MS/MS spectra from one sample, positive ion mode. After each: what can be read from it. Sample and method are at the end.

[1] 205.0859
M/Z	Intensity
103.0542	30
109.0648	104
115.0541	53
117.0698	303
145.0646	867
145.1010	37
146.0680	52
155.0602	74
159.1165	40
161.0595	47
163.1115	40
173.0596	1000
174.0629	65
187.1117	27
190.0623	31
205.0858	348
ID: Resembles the [M+H-H2O]+ spectrum of Sinapyl alcohol (COc1cc(C=CCO)cc(OC)c1O, m/z 193.0859); the precursor differs by +C. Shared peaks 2, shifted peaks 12. Ion formula C12H13O3+. The scaffold is a hypothesis. Observed at 207 s.
Annotated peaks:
- 103.0542 C8H7+ (C4H6O3 lost)
- 109.0648 C7H9O+ (C5H4O2 lost)
- 115.0541 C9H7+ (C3H6O3 lost)
- 117.0698 C9H9+ (C3H4O3 lost)
- 145.0646 C10H9O+ (C2H4O2 lost)
- 161.0595 C10H9O2+ (C2H4O lost)
- 173.0596 C11H9O2+ (CH4O lost)
- 205.0858 C12H13O3+ (precursor)

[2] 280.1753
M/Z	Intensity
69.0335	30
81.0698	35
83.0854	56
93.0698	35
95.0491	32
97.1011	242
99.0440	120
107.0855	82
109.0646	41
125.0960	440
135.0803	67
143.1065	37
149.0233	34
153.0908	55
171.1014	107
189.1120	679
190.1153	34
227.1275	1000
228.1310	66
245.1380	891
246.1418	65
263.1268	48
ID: Ion C12H26NO6+, likely [M+NH4]+ of C12H22O6; structure open. Observed at 201 s.
Annotated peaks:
- 83.0854 C6H11+ (C6H15NO6 lost)
- 97.1011 C7H13+ (C5H13NO6 lost)
- 99.0440 C5H7O2+ (C7H19NO4 lost)
- 107.0855 C8H11+ (C4H15NO6 lost)
- 109.0646 C7H9O+ (C5H17NO5 lost)
- 125.0960 C8H13O+ (C4H13NO5 lost)
- 135.0803 C9H11O+ (C3H15NO5 lost)
- 153.0908 C9H13O2+ (C3H13NO4 lost)
- 171.1014 C9H15O3+ (C3H11NO3 lost)
- 189.1120 C9H17O4+ (C3H9NO2 lost)
- 227.1275 C12H19O4+ (2 H2O + NH3 lost)
- 245.1380 C12H21O5+ (H2O + NH3 lost)

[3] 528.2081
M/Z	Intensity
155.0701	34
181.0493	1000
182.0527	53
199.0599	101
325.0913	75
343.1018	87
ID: Ion C24H34NO12+, likely [M+NH4]+ of C24H30O12; structure open. Observed at 201 s.
Annotated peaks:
- 181.0493 C9H9O4+
- 199.0599 C9H11O5+
- 325.0913 C15H17O8+
- 343.1018 C15H19O9+ (C9H15NO3 lost)

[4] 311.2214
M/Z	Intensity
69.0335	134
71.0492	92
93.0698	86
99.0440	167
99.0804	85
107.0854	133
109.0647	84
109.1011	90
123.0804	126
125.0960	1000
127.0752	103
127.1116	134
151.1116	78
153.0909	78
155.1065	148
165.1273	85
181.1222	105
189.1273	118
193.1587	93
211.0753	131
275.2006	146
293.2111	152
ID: Composition C18H31O4+; not identified further. Observed at 197 s.
Annotated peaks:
- 69.0335 C4H5O+
- 71.0492 C4H7O+
- 93.0698 C7H9+
- 99.0440 C5H7O2+
- 99.0804 C6H11O+
- 107.0854 C8H11+
- 109.0647 C7H9O+
- 109.1011 C8H13+
- 123.0804 C8H11O+ (C10H20O3 lost)
- 125.0960 C8H13O+ (C10H18O3 lost)
- 127.0752 C7H11O2+ (C11H20O2 lost)
- 127.1116 C8H15O+ (C10H16O3 lost)
- 151.1116 C10H15O+ (C8H16O3 lost)
- 153.0909 C9H13O2+ (C9H18O2 lost)
- 155.1065 C9H15O2+ (C9H16O2 lost)
- 165.1273 C11H17O+ (C7H14O3 lost)
- 181.1222 C11H17O2+ (C7H14O2 lost)
- 193.1587 C13H21O+ (C5H10O3 lost)
- 275.2006 C18H27O2+ (2 H2O lost)
- 293.2111 C18H29O3+ (H2O lost)

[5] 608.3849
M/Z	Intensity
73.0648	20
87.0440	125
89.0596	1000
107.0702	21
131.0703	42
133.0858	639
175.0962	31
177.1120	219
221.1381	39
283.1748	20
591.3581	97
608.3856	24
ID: [M+NH4]+, C26H54O14, OCCOCCOCCOCCOCCOCCOCCOCCOCCOCCOCCOCCOCCO, HO-PEG13-OH [level 2]. Observed at 199 s.
Annotated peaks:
- 73.0648 C4H9O+
- 87.0440 C4H7O2+
- 89.0596 C4H9O2+
- 133.0858 C6H13O3+
- 177.1120 C8H17O4+
- 221.1381 C10H21O5+
- 608.3856 C26H58NO14+ (precursor)

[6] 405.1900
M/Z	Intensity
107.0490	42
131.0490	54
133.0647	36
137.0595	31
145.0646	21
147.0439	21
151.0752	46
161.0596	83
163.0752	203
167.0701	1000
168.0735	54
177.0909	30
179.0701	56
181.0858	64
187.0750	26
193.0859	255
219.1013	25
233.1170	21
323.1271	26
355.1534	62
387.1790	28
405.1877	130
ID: Composition C22H29O7+; not identified further. Observed at 204 s.
Annotated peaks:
- 107.0490 C7H7O+
- 131.0490 C9H7O+
- 151.0752 C9H11O2+
- 161.0596 C10H9O2+
- 163.0752 C10H11O2+
- 167.0701 C9H11O3+
- 179.0701 C10H11O3+
- 181.0858 C10H13O3+
- 193.0859 C11H13O3+
- 355.1534 C21H23O5+ (CH6O2 lost)
- 405.1877 C22H29O7+ (precursor)

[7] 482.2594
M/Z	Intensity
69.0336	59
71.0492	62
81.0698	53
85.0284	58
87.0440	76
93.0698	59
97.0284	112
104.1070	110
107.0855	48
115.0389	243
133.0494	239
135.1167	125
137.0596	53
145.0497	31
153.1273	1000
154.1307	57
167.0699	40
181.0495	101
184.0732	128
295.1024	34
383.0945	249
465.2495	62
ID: Ion C21H40NO11+, likely [M+NH4]+ of C21H36O11; structure open. Observed at 198 s.
Annotated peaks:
- 69.0336 C4H5O+
- 71.0492 C4H7O+
- 81.0698 C6H9+
- 85.0284 C4H5O2+
- 87.0440 C4H7O2+
- 93.0698 C7H9+
- 97.0284 C5H5O2+
- 107.0855 C8H11+
- 115.0389 C5H7O3+
- 133.0494 C5H9O4+
- 135.1167 C10H15+
- 137.0596 C8H9O2+
- 153.1273 C10H17O+
- 181.0495 C9H9O4+
- 184.0732 C9H12O4+•
Candidates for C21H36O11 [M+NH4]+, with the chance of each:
- 0.13 C=CC1(C)CCC(C(C)(C)OC2OC(COC3OCC(O)(CO)C3O)C(O)C(O)C2O)O1
- 0.04 CC1(C)C2CCC(O)(COC3OC(COC4OCC(O)(CO)C4O)C(O)C(O)C3O)C1C2
- 0.04 CC1(C)OC2(C)CCC1CC2OC1OC(COC2OCC(O)(CO)C2O)C(O)C(O)C1O
- 0.04 Linalool oxide D 3-[apiosyl-(1->6)-glucoside], C=CC1(C)CCC(OC2OC(COC3OCC(O)(CO)C3O)C(O)C(O)C2O)C(C)(C)O1
- 0.75 other

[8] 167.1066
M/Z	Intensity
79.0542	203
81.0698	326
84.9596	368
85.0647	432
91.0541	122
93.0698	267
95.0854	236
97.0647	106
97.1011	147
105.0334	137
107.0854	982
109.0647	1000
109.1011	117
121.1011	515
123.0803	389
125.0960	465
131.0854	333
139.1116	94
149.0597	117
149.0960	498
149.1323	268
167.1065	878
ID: Composition C10H15O2+; not identified further. Observed at 196 s.
Annotated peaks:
- 79.0542 C6H7+ (C4H8O2 lost)
- 81.0698 C6H9+ (C4H6O2 lost)
- 85.0647 C5H9O+ (C5H6O lost)
- 91.0541 C7H7+ (C3H8O2 lost)
- 93.0698 C7H9+ (C3H6O2 lost)
- 95.0854 C7H11+ (C3H4O2 lost)
- 97.0647 C6H9O+ (C4H6O lost)
- 97.1011 C7H13+ (C3H2O2 lost)
- 105.0334 C7H5O+ (C3H10O lost)
- 107.0854 C8H11+ (C2H4O2 lost)
- 109.0647 C7H9O+ (C3H6O lost)
- 109.1011 C8H13+ (C2H2O2 lost)
- 121.1011 C9H13+ (CH2O2 lost)
- 123.0803 C8H11O+ (C2H4O lost)
- 125.0960 C8H13O+ (C2H2O lost)
- 131.0854 C10H11+ (2 H2O lost)
- 139.1116 C9H15O+ (CO lost)
- 149.0960 C10H13O+ (H2O lost)
- 167.1065 C10H15O2+ (precursor)

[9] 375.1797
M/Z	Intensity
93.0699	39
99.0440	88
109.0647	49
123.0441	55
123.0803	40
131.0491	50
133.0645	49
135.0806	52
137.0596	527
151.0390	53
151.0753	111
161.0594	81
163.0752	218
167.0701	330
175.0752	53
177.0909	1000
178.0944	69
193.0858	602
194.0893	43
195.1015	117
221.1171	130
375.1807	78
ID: Composition C21H27O6+; not identified further. Observed at 199 s.
Annotated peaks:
- 99.0440 C5H7O2+
- 109.0647 C7H9O+
- 123.0441 C7H7O2+
- 131.0491 C9H7O+
- 133.0645 C9H9O+
- 135.0806 C9H11O+
- 137.0596 C8H9O2+
- 151.0390 C8H7O3+
- 151.0753 C9H11O2+
- 161.0594 C10H9O2+
- 163.0752 C10H11O2+
- 167.0701 C9H11O3+
- 175.0752 C11H11O2+
- 177.0909 C11H13O2+ (C10H14O4 lost)
- 193.0858 C11H13O3+ (C10H14O3 lost)
- 195.1015 C11H15O3+ (C10H12O3 lost)
- 221.1171 C13H17O3+ (C8H10O3 lost)
- 375.1807 C21H27O6+ (precursor)

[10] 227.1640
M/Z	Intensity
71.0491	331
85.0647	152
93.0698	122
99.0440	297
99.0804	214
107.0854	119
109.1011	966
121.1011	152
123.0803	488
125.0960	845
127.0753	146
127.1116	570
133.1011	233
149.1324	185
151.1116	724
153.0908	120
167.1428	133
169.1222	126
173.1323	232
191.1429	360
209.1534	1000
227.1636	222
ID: Ion C13H23O3+, likely [M+H]+ of C13H22O3; structure open. Observed at 199 s.
Annotated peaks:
- 71.0491 C4H7O+ (C9H16O2 lost)
- 85.0647 C5H9O+ (C8H14O2 lost)
- 93.0698 C7H9+ (C6H14O3 lost)
- 99.0440 C5H7O2+ (C8H16O lost)
- 99.0804 C6H11O+ (C7H12O2 lost)
- 107.0854 C8H11+ (C5H12O3 lost)
- 109.1011 C8H13+ (C5H10O3 lost)
- 121.1011 C9H13+ (C4H10O3 lost)
- 123.0803 C8H11O+ (C5H12O2 lost)
- 125.0960 C8H13O+ (C5H10O2 lost)
- 127.0753 C7H11O2+ (C6H12O lost)
- 127.1116 C8H15O+ (C5H8O2 lost)
- 133.1011 C10H13+ (C3H10O3 lost)
- 149.1324 C11H17+ (C2H6O3 lost)
- 151.1116 C10H15O+ (C3H8O2 lost)
- 153.0908 C9H13O2+ (C4H10O lost)
- 167.1428 C11H19O+ (C2H4O2 lost)
- 169.1222 C10H17O2+ (C3H6O lost)
- 173.1323 C13H17+ (3 H2O lost)
- 191.1429 C13H19O+ (2 H2O lost)
- 209.1534 C13H21O2+ (H2O lost)
- 227.1636 C13H23O3+ (precursor)
Candidates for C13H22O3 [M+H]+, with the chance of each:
- 0.17 6,6-dimethyl-2,5,10-undecanetrione, CC(=O)CCCC(C)(C)C(=O)CCC(C)=O
- 0.83 other

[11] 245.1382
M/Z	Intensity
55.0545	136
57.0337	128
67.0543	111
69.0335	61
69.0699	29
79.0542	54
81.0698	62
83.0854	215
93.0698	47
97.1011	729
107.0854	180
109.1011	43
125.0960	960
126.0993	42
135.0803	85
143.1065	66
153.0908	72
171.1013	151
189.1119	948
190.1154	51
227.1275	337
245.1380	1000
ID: Composition C12H21O5+; not identified further. Observed at 200 s.
Annotated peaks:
- 55.0545 C4H7+ (C8H14O5 lost)
- 57.0337 C3H5O+ (C9H16O4 lost)
- 67.0543 C5H7+ (C7H14O5 lost)
- 69.0335 C4H5O+ (C8H16O4 lost)
- 79.0542 C6H7+ (C6H14O5 lost)
- 81.0698 C6H9+ (C6H12O5 lost)
- 83.0854 C6H11+ (C6H10O5 lost)
- 93.0698 C7H9+ (C5H12O5 lost)
- 97.1011 C7H13+ (C5H8O5 lost)
- 107.0854 C8H11+ (C4H10O5 lost)
- 109.1011 C8H13+ (C4H8O5 lost)
- 125.0960 C8H13O+ (C4H8O4 lost)
- 135.0803 C9H11O+ (C3H10O4 lost)
- 143.1065 C8H15O2+ (C4H6O3 lost)
- 153.0908 C9H13O2+ (C3H8O3 lost)
- 171.1013 C9H15O3+ (C3H6O2 lost)
- 189.1119 C9H17O4+ (C3H4O lost)
- 227.1275 C12H19O4+ (H2O lost)
- 245.1380 C12H21O5+ (precursor)

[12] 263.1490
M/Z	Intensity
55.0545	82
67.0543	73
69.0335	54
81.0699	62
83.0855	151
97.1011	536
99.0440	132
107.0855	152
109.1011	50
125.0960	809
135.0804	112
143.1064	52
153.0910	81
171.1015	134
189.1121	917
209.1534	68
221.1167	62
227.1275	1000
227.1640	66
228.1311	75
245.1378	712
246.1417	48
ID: [M+H]+ of C12H22O6. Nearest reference: MG 9:1;O2; the fit is partial. The places of the oxygens and of any double bond are not determined. Observed at 203 s.
Annotated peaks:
- 55.0545 C4H7+
- 67.0543 C5H7+ (C7H16O6 lost)
- 69.0335 C4H5O+ (C8H18O5 lost)
- 81.0699 C6H9+ (C6H14O6 lost)
- 83.0855 C6H11+ (C6H12O6 lost)
- 97.1011 C7H13+ (C5H10O6 lost)
- 107.0855 C8H11+ (C4H12O6 lost)
- 109.1011 C8H13+ (C4H10O6 lost)
- 125.0960 C8H13O+ (C4H10O5 lost)
- 135.0804 C9H11O+ (C3H12O5 lost)
- 143.1064 C8H15O2+ (C4H8O4 lost)
- 153.0910 C9H13O2+ (C3H10O4 lost)
- 171.1015 C9H15O3+ (C3H8O3 lost)
- 189.1121 C9H17O4+ (C3H6O2 lost)
- 227.1275 C12H19O4+ (2 H2O lost)
- 245.1378 C12H21O5+ (H2O lost)

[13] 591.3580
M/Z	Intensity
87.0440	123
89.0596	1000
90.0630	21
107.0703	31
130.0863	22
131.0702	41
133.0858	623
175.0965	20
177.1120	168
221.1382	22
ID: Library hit: HO-PEG13-OH; C26H54O14; [M+H]+; C(COCCOCCO)OCCOCCOCCOCCOCCOCCOCCOCCOCCOCCO. Observed at 199 s.
Annotated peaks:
- 87.0440 C4H7O2+
- 89.0596 C4H9O2+
- 131.0702 C6H11O3+
- 133.0858 C6H13O3+
- 175.0965 C8H15O4+
- 177.1120 C8H17O4+
- 221.1382 C10H21O5+

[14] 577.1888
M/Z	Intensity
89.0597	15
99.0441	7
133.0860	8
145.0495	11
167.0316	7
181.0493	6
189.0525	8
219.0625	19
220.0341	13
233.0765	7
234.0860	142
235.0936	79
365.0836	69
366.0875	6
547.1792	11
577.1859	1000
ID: Ion C26H34NaO13+, likely [M+Na]+ of C26H34O13; structure open. Likely class: Tannins. Observed at 202 s.
Annotated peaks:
- 89.0597 C4H9O2+
- 99.0441 C5H7O2+
- 133.0860 C6H13O3+
- 145.0495 C6H9O4+
- 167.0316 C6H8NaO4+
- 181.0493 C9H9O4+
- 189.0525 C9H10NaO3+
- 219.0625 C10H12NaO4+
- 234.0860 C11H15NaO4+•
- 235.0936 C11H16NaO4+
- 365.0836 C15H18NaO9+
- 547.1792 C25H32NaO12+ (CH2O lost)
- 577.1859 C26H34NaO13+ (precursor)
Candidates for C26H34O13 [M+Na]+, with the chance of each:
- 0.20 COc1cc(C(=O)OCC2OC(Oc3c(OC)cc(CCCO)cc3OC)C(O)C(O)C2O)cc(OC)c1O (in silico)
- 0.80 other

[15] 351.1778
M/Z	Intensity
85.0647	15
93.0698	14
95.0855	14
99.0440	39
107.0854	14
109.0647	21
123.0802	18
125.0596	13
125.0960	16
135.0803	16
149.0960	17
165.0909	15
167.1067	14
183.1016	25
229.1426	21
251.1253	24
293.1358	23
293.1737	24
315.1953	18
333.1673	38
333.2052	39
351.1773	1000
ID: Ion C17H28NaO6+, likely [M+Na]+ of C17H28O6; structure open. Observed at 205 s.
Annotated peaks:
- 85.0647 C5H9O+
- 93.0698 C7H9+
- 95.0855 C7H11+
- 99.0440 C5H7O2+
- 107.0854 C8H11+
- 109.0647 C7H9O+
- 123.0802 C8H11O+
- 125.0596 C7H9O2+
- 125.0960 C8H13O+
- 135.0803 C9H11O+
- 149.0960 C10H13O+
- 165.0909 C10H13O2+ (C7H15NaO4 lost)
- 167.1067 C10H15O2+ (C7H13NaO4 lost)
- 183.1016 C10H15O3+ (C7H13NaO3 lost)
- 229.1426 C12H21O4+ (C5H7NaO2 lost)
- 251.1253 C12H20NaO4+ (C5H8O2 lost)
- 293.1358 C14H22NaO5+ (C3H6O lost)
- 293.1737 C17H25O4+ (H3NaO2 lost)
- 333.1673 C17H26NaO5+ (H2O lost)
- 351.1773 C17H28NaO6+ (precursor)

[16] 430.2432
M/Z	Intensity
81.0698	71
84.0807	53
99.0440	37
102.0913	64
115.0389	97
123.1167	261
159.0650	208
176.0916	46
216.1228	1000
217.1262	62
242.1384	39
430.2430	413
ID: Composition C21H36NO8+; not identified further. Observed at 200 s.
Annotated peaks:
- 81.0698 C6H9+
- 84.0807 C5H10N+
- 102.0913 C5H12NO+
- 115.0389 C5H7O3+
- 123.1167 C9H15+
- 159.0650 C7H11O4+
- 176.0916 C7H14NO4+
- 216.1228 C10H18NO4+
- 430.2430 C21H36NO8+ (precursor)

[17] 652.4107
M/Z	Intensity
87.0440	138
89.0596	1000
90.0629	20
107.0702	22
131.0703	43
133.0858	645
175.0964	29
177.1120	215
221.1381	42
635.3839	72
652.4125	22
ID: Formula C28H58O15, ion [M+NH4]+. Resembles HO-PEG14-OH (OCCOCCOCCOCCOCCOCCOCCOCCOCCOCCOCCOCCOCCOCCO) but not peak for peak; possibly an isomer. Observed at 204 s.
Annotated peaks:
- 87.0440 C4H7O2+
- 89.0596 C4H9O2+
- 131.0703 C6H11O3+
- 133.0858 C6H13O3+
- 175.0964 C8H15O4+
- 177.1120 C8H17O4+
- 221.1381 C10H21O5+
- 652.4125 C28H62NO15+ (precursor)

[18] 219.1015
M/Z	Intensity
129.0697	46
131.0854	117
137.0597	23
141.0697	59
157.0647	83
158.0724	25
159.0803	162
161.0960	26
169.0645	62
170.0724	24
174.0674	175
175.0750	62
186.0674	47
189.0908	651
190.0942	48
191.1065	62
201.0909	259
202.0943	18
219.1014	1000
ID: Composition C13H15O3+; not identified further. Observed at 202 s.
Annotated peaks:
- 129.0697 C10H9+ (C3H6O3 lost)
- 131.0854 C10H11+ (C3H4O3 lost)
- 141.0697 C11H9+ (C2H6O3 lost)
- 157.0647 C11H9O+ (C2H6O2 lost)
- 159.0803 C11H11O+ (C2H4O2 lost)
- 161.0960 C11H13O+ (C2H2O2 lost)
- 169.0645 C12H9O+ (CH6O2 lost)
- 174.0674 C11H10O2+•
- 175.0750 C11H11O2+ (C2H4O lost)
- 189.0908 C12H13O2+ (CH2O lost)
- 191.1065 C12H15O2+ (CO lost)
- 201.0909 C13H13O2+ (H2O lost)
- 219.1014 C13H15O3+ (precursor)

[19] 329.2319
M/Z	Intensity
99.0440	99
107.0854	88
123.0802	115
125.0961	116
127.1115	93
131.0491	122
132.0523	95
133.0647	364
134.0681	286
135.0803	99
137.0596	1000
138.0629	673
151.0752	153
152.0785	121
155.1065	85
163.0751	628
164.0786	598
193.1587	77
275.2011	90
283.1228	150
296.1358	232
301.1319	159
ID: Composition C18H33O5+; not identified further. This ion alone may not settle the call. Observed at 200 s.
Annotated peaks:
- 99.0440 C5H7O2+
- 107.0854 C8H11+
- 123.0802 C8H11O+
- 125.0961 C8H13O+
- 127.1115 C8H15O+
- 131.0491 C9H7O+ (C9H26O4 lost)
- 133.0647 C9H9O+ (C9H24O4 lost)
- 135.0803 C9H11O+ (C9H22O4 lost)
- 137.0596 C8H9O2+ (C10H24O3 lost)
- 151.0752 C9H11O2+ (C9H22O3 lost)
- 155.1065 C9H15O2+ (C9H18O3 lost)
- 163.0751 C10H11O2+ (C8H22O3 lost)
- 193.1587 C13H21O+ (C5H12O4 lost)
- 275.2011 C18H27O2+ (3 H2O lost)

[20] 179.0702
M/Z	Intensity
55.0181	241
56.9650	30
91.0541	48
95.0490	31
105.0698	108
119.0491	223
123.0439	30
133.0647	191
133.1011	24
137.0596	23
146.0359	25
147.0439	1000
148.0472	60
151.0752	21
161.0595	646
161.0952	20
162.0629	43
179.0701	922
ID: Neutral formula C10H10O3 ([M+H]+); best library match Coniferyl aldehyde, SMILES COc1cc(C=CC=O)ccc1O. Observed at 197 s.
Annotated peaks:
- 55.0181 C3H3O+ (C7H8O2 lost)
- 91.0541 C7H7+ benzyl/tropylium
- 95.0490 C6H7O+ (C4H4O2 lost)
- 105.0698 C8H9+ (C2H2O3 lost)
- 119.0491 C8H7O+ (C2H4O2 lost)
- 123.0439 C7H7O2+ (C3H4O lost)
- 133.0647 C9H9O+ (CH2O2 lost)
- 137.0596 C8H9O2+ (C2H2O lost)
- 147.0439 C9H7O2+ coumaroyl acylium
- 151.0752 C9H11O2+ (CO lost)
- 161.0595 C10H9O2+ (H2O lost)
- 179.0701 C10H11O3+ (precursor)

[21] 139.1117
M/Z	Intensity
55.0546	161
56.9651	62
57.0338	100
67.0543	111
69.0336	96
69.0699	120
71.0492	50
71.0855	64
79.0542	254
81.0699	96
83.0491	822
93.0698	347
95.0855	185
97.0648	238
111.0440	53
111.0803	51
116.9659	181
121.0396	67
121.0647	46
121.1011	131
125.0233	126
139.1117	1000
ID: Composition C9H15O+; not identified further. Observed at 198 s.
Annotated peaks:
- 55.0546 C4H7+ (C5H8O lost)
- 57.0338 C3H5O+ (C6H10 lost)
- 67.0543 C5H7+ (C4H8O lost)
- 69.0336 C4H5O+ (C5H10 lost)
- 69.0699 C5H9+ (C4H6O lost)
- 71.0492 C4H7O+ (C5H8 lost)
- 71.0855 C5H11+ (C4H4O lost)
- 79.0542 C6H7+ (C3H8O lost)
- 81.0699 C6H9+ (C3H6O lost)
- 83.0491 C5H7O+ (C4H8 lost)
- 93.0698 C7H9+ (C2H6O lost)
- 95.0855 C7H11+ (C2H4O lost)
- 97.0648 C6H9O+ (C3H6 lost)
- 111.0803 C7H11O+ (C2H4 lost)
- 121.1011 C9H13+ (H2O lost)
- 139.1117 C9H15O+ (precursor)

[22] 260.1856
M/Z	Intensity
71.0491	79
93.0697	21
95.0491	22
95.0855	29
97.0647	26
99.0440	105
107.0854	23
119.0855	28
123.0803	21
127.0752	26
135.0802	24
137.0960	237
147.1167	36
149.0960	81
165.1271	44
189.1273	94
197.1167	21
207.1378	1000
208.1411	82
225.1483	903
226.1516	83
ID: Ion C13H26NO4+, likely [M+NH4]+ of C13H22O4; structure open. Observed at 205 s.
Annotated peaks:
- 71.0491 C4H7O+ (C9H19NO3 lost)
- 99.0440 C5H7O2+ (C8H19NO2 lost)
- 137.0960 C9H13O+ (C4H13NO3 lost)
- 149.0960 C10H13O+ (C3H13NO3 lost)
- 165.1271 C11H17O+ (C2H9NO3 lost)
- 189.1273 C13H17O+ (H9NO3 lost)
- 207.1378 C13H19O2+ (2 H2O + NH3 lost)
- 225.1483 C13H21O3+ (H2O + NH3 lost)

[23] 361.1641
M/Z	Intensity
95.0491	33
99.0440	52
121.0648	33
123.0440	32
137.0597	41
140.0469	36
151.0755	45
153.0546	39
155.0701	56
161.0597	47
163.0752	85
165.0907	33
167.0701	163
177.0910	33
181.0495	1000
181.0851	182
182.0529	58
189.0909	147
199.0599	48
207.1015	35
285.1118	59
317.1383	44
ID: Composition C20H25O6+; not identified further. Observed at 197 s.
Annotated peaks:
- 99.0440 C5H7O2+
- 137.0597 C8H9O2+
- 151.0755 C9H11O2+
- 155.0701 C8H11O3+
- 161.0597 C10H9O2+
- 163.0752 C10H11O2+ (C10H14O4 lost)
- 167.0701 C9H11O3+ (C11H14O3 lost)
- 181.0495 C9H9O4+ (C11H16O2 lost)
- 181.0851 C10H13O3+ (C10H12O3 lost)
- 189.0909 C12H13O2+ (C8H12O4 lost)
- 199.0599 C9H11O5+ (C11H14O lost)
- 285.1118 C17H17O4+ (C3H8O2 lost)
- 317.1383 C18H21O5+ (C2H4O lost)

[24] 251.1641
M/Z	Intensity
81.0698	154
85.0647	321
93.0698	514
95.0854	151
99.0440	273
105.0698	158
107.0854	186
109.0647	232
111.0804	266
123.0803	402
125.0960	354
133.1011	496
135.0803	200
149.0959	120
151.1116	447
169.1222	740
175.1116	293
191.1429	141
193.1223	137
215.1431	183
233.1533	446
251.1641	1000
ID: Composition C15H23O3+; not identified further. Observed at 205 s.
Annotated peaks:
- 81.0698 C6H9+ (C9H14O3 lost)
- 85.0647 C5H9O+ (C10H14O2 lost)
- 93.0698 C7H9+ (C8H14O3 lost)
- 95.0854 C7H11+ (C8H12O3 lost)
- 99.0440 C5H7O2+ (C10H16O lost)
- 105.0698 C8H9+ (C7H14O3 lost)
- 107.0854 C8H11+ (C7H12O3 lost)
- 109.0647 C7H9O+ (C8H14O2 lost)
- 111.0804 C7H11O+ (C8H12O2 lost)
- 123.0803 C8H11O+ (C7H12O2 lost)
- 125.0960 C8H13O+ (C7H10O2 lost)
- 133.1011 C10H13+ (C5H10O3 lost)
- 135.0803 C9H11O+ (C6H12O2 lost)
- 149.0959 C10H13O+ (C5H10O2 lost)
- 151.1116 C10H15O+ (C5H8O2 lost)
- 169.1222 C10H17O2+ (C5H6O lost)
- 175.1116 C12H15O+ (C3H8O2 lost)
- 191.1429 C13H19O+ (C2H4O2 lost)
- 193.1223 C12H17O2+ (C3H6O lost)
- 215.1431 C15H19O+ (2 H2O lost)
- 233.1533 C15H21O2+ (H2O lost)
- 251.1641 C15H23O3+ (precursor)

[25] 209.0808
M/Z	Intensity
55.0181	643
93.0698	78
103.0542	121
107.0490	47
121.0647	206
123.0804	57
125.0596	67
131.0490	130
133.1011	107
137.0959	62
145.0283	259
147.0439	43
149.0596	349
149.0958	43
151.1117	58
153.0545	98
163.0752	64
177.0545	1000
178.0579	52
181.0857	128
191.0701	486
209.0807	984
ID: Formula C11H12O4, ion [M+H]+. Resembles Sinapaldehyde (O(C)c1cc(C=CC=O)cc(OC)c1O) but not peak for peak; possibly an isomer. Observed at 203 s.
Annotated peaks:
- 55.0181 C3H3O+ (C8H10O3 lost)
- 93.0698 C7H9+ (C4H4O4 lost)
- 103.0542 C8H7+ (C3H6O4 lost)
- 107.0490 C7H7O+ (C4H6O3 lost)
- 121.0647 C8H9O+ (C3H4O3 lost)
- 131.0490 C9H7O+ (C2H6O3 lost)
- 145.0283 C9H5O2+ (C2H8O2 lost)
- 147.0439 C9H7O2+ (C2H6O2 lost)
- 149.0596 C9H9O2+ (C2H4O2 lost)
- 153.0545 C8H9O3+ (C3H4O lost)
- 177.0545 C10H9O3+ (CH4O lost)
- 191.0701 C11H11O3+ (H2O lost)
- 209.0807 C11H13O4+ (precursor)

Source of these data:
Source given for the study: built environment
Mass spectrometer: Q Exactive
Preparation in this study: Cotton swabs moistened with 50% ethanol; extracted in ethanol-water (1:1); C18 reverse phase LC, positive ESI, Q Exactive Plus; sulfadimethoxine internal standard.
Extract: 50% ethanol
Material: wood surface swab
Surface location: conference_room_table
Method: C18 positive ESI Q Exactive Plus
Setting: research building
Study: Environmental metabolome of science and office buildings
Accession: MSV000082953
